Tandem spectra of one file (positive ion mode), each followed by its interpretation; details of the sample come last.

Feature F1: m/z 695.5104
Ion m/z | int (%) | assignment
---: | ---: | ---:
146.9818 | 0.8 | 
512.4414 | 29.2 | 
580.5340 | 6.9 | 
636.4380 | 33.2 | C34H64NNaO6P+ (C3H9N lost)
650.7988 | 1.2 | 
695.5094 | 100.0 | C37H73N2NaO6P+ (precursor)
Interpretation: Ion C37H73N2NaO6P+, likely [M+Na]+ of C37H73N2O6P; structure open. Likely class: Sphingolipids. Estimated probability 0.98. Observed at 271 s.

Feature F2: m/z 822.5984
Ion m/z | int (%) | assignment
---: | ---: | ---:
125.0002 | 11.8 | C2H6O4P+
166.0635 | 4.2 | C5H13NO3P+
184.0729 | 54.4 | C5H15NO4P+
184.8538 | 4.8 | 
185.0720 | 3.0 | 
185.1727 | 1.5 | 
313.2693 | 2.3 | 
478.3276 | 3.9 | C24H49NO6P+
496.3358 | 8.4 | 
550.3250 | 7.5 | 
568.3400 | 2.6 | 
623.5018 | 7.5 | 
804.0098 | 2.2 | 
806.5660 | 68.5 | C46H81NO8P+ (CH4 lost)
822.5959 | 100.0 | C47H85NO8P+ (precursor)
Interpretation: The ion is C47H85NO8P+. Estimated probability 0.90. Observed at 364 s.

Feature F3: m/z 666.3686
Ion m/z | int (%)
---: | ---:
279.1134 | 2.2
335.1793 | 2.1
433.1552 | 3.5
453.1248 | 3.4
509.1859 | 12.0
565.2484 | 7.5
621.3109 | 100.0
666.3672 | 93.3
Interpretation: Not annotated. Observed at 281 s.

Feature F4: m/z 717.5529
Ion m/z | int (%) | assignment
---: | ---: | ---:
177.1120 | 1.6 | 
184.0739 | 46.1 | C5H15NO4P+
195.0391 | 1.7 | 
463.3253 | 10.2 | 
699.3723 | 1.0 | 
699.5383 | 5.2 | 
717.5572 | 100.0 | C39H78N2O7P+ (precursor)
Interpretation: Ion C39H78N2O7P+, likely [M+H]+ of C39H77N2O7P; structure open. Likely class: Sphingolipids. Estimated probability 0.92. Observed at 259 s.

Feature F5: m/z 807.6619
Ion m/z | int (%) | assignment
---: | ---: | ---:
124.9994 | 2.8 | 
184.0727 | 100.0 | C5H15NO4P+
185.0760 | 9.4 | 
624.5062 | 3.9 | 
666.5583 | 2.6 | 
748.4782 | 2.1 | 
748.5010 | 4.1 | 
Interpretation: The ion is C44H92N2O8P+. Likely class: Glycerophospholipids. Estimated probability 1.00. Observed at 394 s.

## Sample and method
Species: Homo sapiens
Run details: material: plasma; method: QTOF positive mode
Study: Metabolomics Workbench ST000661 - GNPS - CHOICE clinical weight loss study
